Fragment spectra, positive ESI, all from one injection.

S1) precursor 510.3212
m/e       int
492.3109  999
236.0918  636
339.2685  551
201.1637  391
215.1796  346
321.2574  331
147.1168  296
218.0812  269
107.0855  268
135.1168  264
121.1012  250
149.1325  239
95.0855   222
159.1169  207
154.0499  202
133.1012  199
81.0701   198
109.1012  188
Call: Best ion formula, uncertain: C31H44NO5+. Confidence 0.70. Eluted at 334 s.
Peaks: 492.3109 = C31H42NO4+ loss of H2O; 339.2685 = C24H35O+; 321.2574 = C24H33+; 236.0918 = C12H14NO4+; 218.0812 = C12H12NO3+; 215.1796 = C16H23+; 201.1637 = C15H21+; 159.1169 = C12H15+; 154.0499 = C7H8NO3+; 149.1325 = C11H17+; 147.1168 = C11H15+; 135.1168 = C10H15+; 133.1012 = C10H13+; 121.1012 = C9H13+; 109.1012 = C8H13+; 107.0855 = C8H11+; 95.0855 = C7H11+; 81.0701 = C6H9+

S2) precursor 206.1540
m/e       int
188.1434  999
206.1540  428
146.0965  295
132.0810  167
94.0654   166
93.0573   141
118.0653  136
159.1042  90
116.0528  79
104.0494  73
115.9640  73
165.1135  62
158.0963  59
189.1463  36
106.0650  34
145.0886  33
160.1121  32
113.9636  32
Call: Likely formula C13H19NO ([M+H]+, ion C13H20NO+). Confidence 0.97. Eluted at 335 s.
Peaks: 206.1540 = C13H20NO+ precursor; 188.1434 = C13H18N+ loss of H2O; 158.0963 = C11H12N+ loss of C2H8O; 146.0965 = C10H12N+ loss of C3H8O; 132.0810 = C9H10N+ loss of C4H10O; 118.0653 = C8H8N+ loss of C5H12O; 104.0494 = C7H6N+; 94.0654 = C6H8N+; 93.0573 = C6H7N+•

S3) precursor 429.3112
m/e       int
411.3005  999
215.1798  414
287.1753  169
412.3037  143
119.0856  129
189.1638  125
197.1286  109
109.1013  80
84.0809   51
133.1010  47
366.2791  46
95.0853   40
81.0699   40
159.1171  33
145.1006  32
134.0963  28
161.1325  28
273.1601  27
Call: Likely formula C26H40N2O3 ([M+H]+, ion C26H41N2O3+). Confidence 0.82. Eluted at 336 s.
Peaks: 411.3005 = C26H39N2O2+ loss of H2O; 366.2791 = C25H36NO+ loss of CH5NO2; 287.1753 = C17H23N2O2+; 215.1798 = C16H23+; 197.1286 = C10H17N2O2+; 189.1638 = C14H21+; 133.1010 = C10H13+; 119.0856 = C9H11+; 109.1013 = C8H13+; 95.0853 = C7H11+; 84.0809 = C5H10N+

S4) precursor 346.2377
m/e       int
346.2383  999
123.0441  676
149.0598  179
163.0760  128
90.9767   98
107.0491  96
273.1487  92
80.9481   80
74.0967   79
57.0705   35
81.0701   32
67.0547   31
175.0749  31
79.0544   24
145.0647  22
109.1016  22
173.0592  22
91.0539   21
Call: Likely formula C21H31NO3 ([M+H]+, ion C21H32NO3+). Class: Phenols. Confidence 0.91. Eluted at 339 s.
Peaks: 346.2383 = C21H32NO3+ precursor; 273.1487 = C17H21O3+ loss of C4H11N; 175.0749 = C11H11O2+; 163.0760 = C10H11O2+; 149.0598 = C9H9O2+; 123.0441 = C7H7O2+; 107.0491 = C7H7O+; 81.0701 = C6H9+; 74.0967 = C4H12N+; 67.0547 = C5H7+; 57.0705 = C4H9+
Ranked candidates for C21H31NO3 [M+H]+: CC(C)CNC(=O)C=CC=CCCCCCCc1ccc(O)c(O)c1 (in silico), p=0.21; other, p=0.79

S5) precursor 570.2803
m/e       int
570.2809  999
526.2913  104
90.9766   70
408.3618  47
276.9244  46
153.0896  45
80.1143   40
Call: Unknown. Eluted at 339 s.

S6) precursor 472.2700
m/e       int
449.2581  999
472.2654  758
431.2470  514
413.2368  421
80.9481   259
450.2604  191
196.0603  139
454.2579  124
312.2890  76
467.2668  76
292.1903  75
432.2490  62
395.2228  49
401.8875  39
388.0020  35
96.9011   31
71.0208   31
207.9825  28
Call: No annotation. Eluted at 341 s.

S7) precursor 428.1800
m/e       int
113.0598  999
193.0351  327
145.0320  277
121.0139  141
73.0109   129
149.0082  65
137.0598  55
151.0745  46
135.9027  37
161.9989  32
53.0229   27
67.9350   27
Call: No annotation. Eluted at 341 s.

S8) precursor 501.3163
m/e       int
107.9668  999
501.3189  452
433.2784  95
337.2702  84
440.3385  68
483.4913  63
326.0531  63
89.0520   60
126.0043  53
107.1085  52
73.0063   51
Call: Unassigned. Eluted at 342 s.

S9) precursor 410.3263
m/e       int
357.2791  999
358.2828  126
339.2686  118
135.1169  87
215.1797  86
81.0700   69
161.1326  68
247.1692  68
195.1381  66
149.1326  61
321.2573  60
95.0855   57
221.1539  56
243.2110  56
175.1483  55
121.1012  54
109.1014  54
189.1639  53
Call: C24H40O4, seen as [M+NH4]+. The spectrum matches Deoxycholic acid, C(=O)(O)CCC(C)C1CCC2C3CCC4CC(O)CCC4(C)C3CC(O)C12C (MSI level 2). Could also be ChenoDeoxyCholic acid (CC(CCC(=O)O)C1CCC2C3C(O)CC4CC(O)CCC4(C)C3CCC12C). (Lipids and lipid-like molecules > Steroids and steroid derivatives). Eluted at 342 s.
Peaks: 357.2791 = C24H37O2+ loss of 2 H2O + NH3; 339.2686 = C24H35O+ loss of H9NO3; 321.2573 = C24H33+ loss of H11NO4; 221.1539 = C14H21O2+; 215.1797 = C16H23+; 195.1381 = C12H19O2+; 189.1639 = C14H21+; 175.1483 = C13H19+; 161.1326 = C12H17+; 149.1326 = C11H17+; 135.1169 = C10H15+; 121.1012 = C9H13+; 109.1014 = C8H13+; 95.0855 = C7H11+; 81.0700 = C6H9+

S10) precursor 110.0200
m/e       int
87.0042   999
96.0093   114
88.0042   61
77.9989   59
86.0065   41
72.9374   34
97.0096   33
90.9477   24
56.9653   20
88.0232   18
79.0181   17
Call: No confident match or formula. Eluted at 343 s.

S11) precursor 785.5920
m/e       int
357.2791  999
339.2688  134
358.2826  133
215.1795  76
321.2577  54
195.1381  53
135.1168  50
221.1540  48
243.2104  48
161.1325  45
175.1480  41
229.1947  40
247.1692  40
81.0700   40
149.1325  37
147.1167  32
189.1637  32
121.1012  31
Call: Composition C48H81O8+; not identified further. Class: Steroids and steroid derivatives. Confidence 1.00. Eluted at 343 s.
Peaks: 357.2791 = C24H37O2+; 339.2688 = C24H35O+; 321.2577 = C24H33+; 247.1692 = C16H23O2+; 243.2104 = C18H27+; 229.1947 = C17H25+; 221.1540 = C14H21O2+; 215.1795 = C16H23+; 195.1381 = C12H19O2+; 175.1480 = C13H19+; 161.1325 = C12H17+; 135.1168 = C10H15+
Ranked candidates for C24H40O4 [2M+H]+: Deoxycholic acid, CC(CCC(=O)O)C1CCC2C3CCC4CC(O)CCC4(C)C3CC(O)C12C, p=0.30; ChenoDeoxyCholic acid, CC(CCC(=O)O)C1CCC2C3C(O)CC4CC(O)CCC4(C)C3CCC12C, p=0.14; Hyodeoxycholic acid, CC(CCC(=O)O)C1CCC2C3CC(O)C4CC(O)CCC4(C)C3CCC12C, p=0.07; 1beta,3alpha-Dihydroxy-5beta-cholan-24-oic Acid, CC(CCC(=O)O)C1CCC2C3CCC4CC(O)CC(O)C4(C)C3CCC12C, p=0.04; CC(CCC(=O)O)C1CCC2C3CCC4CC(O)CCC4(C)C3C(O)CC12C, p=0.04; other, p=0.41

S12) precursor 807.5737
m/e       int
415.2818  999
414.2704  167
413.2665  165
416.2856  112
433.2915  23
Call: Composition C48H80NaO8+; not identified further. Class: Steroids and steroid derivatives. Confidence 1.00. Eluted at 344 s.
Peaks: 415.2818 = C24H40NaO4+; 413.2665 = C24H38NaO4+

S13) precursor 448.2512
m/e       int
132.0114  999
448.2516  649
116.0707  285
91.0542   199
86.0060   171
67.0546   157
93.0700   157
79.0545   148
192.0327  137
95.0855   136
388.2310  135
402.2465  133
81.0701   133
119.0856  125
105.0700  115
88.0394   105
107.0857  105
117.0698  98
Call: Ion C25H38NO4S+; neutral C25H37NO4S, RDBE 8; structure open. Eluted at 344 s.
Peaks: 448.2516 = C25H38NO4S+ precursor; 402.2465 = C24H36NO2S+ loss of CH2O2; 388.2310 = C23H34NO2S+ loss of C2H4O2; 192.0327 = C6H10NO4S+; 132.0114 = C4H6NO2S+; 119.0856 = C9H11+; 117.0698 = C9H9+; 116.0707 = C5H10NO2+; 107.0857 = C8H11+; 105.0700 = C8H9+; 95.0855 = C7H11+; 93.0700 = C7H9+; 91.0542 = C7H7+; 88.0394 = C3H6NO2+; 86.0060 = C3H4NS+; 81.0701 = C6H9+; 79.0545 = C6H7+; 67.0546 = C5H7+

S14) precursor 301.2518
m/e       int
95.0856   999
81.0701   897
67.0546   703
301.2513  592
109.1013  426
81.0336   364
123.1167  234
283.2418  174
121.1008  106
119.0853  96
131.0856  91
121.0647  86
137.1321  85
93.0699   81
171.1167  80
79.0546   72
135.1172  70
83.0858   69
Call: Composition C21H33O+; not identified further. Confidence 0.97. Eluted at 345 s.
Peaks: 301.2513 = C21H33O+ precursor; 283.2418 = C21H31+ loss of H2O; 171.1167 = C13H15+; 137.1321 = C10H17+; 135.1172 = C10H15+; 131.0856 = C10H11+; 123.1167 = C9H15+; 121.1008 = C9H13+; 121.0647 = C8H9O+; 119.0853 = C9H11+; 109.1013 = C8H13+; 95.0856 = C7H11+; 93.0699 = C7H9+; 83.0858 = C6H11+; 81.0701 = C6H9+; 81.0336 = C5H5O+; 79.0546 = C6H7+; 67.0546 = C5H7+

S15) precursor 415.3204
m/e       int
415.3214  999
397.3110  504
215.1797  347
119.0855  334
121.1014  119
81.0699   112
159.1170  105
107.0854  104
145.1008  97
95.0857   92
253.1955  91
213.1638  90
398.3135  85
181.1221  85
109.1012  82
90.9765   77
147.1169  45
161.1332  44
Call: Composition C27H43O3+; not identified further. Confidence 1.00. Eluted at 345 s.
Peaks: 415.3214 = C27H43O3+ precursor; 397.3110 = C27H41O2+ loss of H2O; 253.1955 = C19H25+; 215.1797 = C16H23+; 213.1638 = C16H21+; 181.1221 = C11H17O2+; 161.1332 = C12H17+; 159.1170 = C12H15+; 147.1169 = C11H15+; 145.1008 = C11H13+; 121.1014 = C9H13+; 119.0855 = C9H11+; 109.1012 = C8H13+; 107.0854 = C8H11+; 95.0857 = C7H11+; 81.0699 = C6H9+

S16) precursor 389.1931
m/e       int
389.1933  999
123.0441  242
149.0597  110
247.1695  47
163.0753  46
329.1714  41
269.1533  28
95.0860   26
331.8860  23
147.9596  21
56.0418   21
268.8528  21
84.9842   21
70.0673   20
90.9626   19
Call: Composition C20H30NaO6+; not identified further. Confidence 0.92. Eluted at 345 s.
Peaks: 389.1933 = C20H30NaO6+ precursor; 329.1714 = C18H26NaO4+ loss of C2H4O2; 269.1533 = C18H21O2+; 247.1695 = C16H23O2+; 163.0753 = C10H11O2+; 149.0597 = C9H9O2+; 123.0441 = C7H7O2+; 95.0860 = C7H11+

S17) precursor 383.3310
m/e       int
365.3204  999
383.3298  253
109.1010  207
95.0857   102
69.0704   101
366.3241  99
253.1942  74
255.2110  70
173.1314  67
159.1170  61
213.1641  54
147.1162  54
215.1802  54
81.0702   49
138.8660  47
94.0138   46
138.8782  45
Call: Composition C27H43O+; not identified further. Class: Steroids and steroid derivatives. Confidence 0.99. Eluted at 347 s.
Peaks: 383.3298 = C27H43O+ precursor; 365.3204 = C27H41+ loss of H2O; 255.2110 = C19H27+; 253.1942 = C19H25+; 215.1802 = C16H23+; 213.1641 = C16H21+; 159.1170 = C12H15+; 147.1162 = C11H15+; 109.1010 = C8H13+; 95.0857 = C7H11+; 81.0702 = C6H9+; 69.0704 = C5H9+

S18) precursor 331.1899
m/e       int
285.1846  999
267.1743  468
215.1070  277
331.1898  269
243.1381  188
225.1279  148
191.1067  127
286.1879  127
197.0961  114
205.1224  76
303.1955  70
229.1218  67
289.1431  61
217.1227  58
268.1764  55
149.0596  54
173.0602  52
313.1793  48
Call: [M+H]+ of carnosol (C20H26O4); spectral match. CC(C)c1cc2c(c(O)c1O)C13CCCC(C)(C)C1CC2OC3=O. Compound class: Lipids and lipid-like molecules / Prenol lipids. Eluted at 350 s.
Peaks: 331.1898 = C20H27O4+ precursor; 313.1793 = C20H25O3+ loss of H2O; 303.1955 = C19H27O3+ loss of CO; 289.1431 = C17H21O4+ loss of C3H6; 285.1846 = C19H25O2+ loss of CH2O2; 267.1743 = C19H23O+ loss of CH2O2 + H2O; 243.1381 = C16H19O2+ loss of C4H8O2; 229.1218 = C15H17O2+; 225.1279 = C16H17O+; 217.1227 = C14H17O2+; 215.1070 = C14H15O2+; 205.1224 = C13H17O2+; 197.0961 = C14H13O+; 191.1067 = C12H15O2+; 173.0602 = C11H9O2+

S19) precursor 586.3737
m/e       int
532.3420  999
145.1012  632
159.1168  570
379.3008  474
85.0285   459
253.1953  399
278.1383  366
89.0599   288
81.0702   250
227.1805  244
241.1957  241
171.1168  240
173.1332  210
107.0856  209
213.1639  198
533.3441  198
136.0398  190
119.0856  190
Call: Likely formula C34H51NO7 ([M+H]+, ion C34H52NO7+). Class: Steroids and steroid derivatives. Confidence 0.94. Eluted at 351 s.
Peaks: 532.3420 = C34H46NO4+ loss of 3 H2O; 379.3008 = C27H39O+; 278.1383 = C15H20NO4+; 253.1953 = C19H25+; 241.1957 = C18H25+; 227.1805 = C17H23+; 213.1639 = C16H21+; 173.1332 = C13H17+; 171.1168 = C13H15+; 159.1168 = C12H15+; 145.1012 = C11H13+; 136.0398 = C7H6NO2+; 119.0856 = C9H11+; 107.0856 = C8H11+; 85.0285 = C4H5O2+; 81.0702 = C6H9+

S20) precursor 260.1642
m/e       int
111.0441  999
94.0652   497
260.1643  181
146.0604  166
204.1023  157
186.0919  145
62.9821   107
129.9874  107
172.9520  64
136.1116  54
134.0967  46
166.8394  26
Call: Likely formula C16H21NO2 ([M+H]+, ion C16H22NO2+). Class: Benzene and substituted derivatives. Confidence 0.87. Eluted at 352 s.
Peaks: 260.1643 = C16H22NO2+ precursor; 204.1023 = C12H14NO2+ loss of C4H8; 186.0919 = C12H12NO+ loss of C4H10O; 146.0604 = C9H8NO+; 136.1116 = C9H14N+; 134.0967 = C9H12N+; 111.0441 = C6H7O2+; 94.0652 = C6H8N+

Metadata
Source: Homo sapiens
Mass spectrometer: Q Exactive
Preparation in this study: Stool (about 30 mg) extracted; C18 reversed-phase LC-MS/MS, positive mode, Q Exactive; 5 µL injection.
Run details: clinical group: inflammatory bowel disease; material: feces; method: C18 reversed-phase, positive mode, Q Exactive
Data set: SEED - Hyperbaric
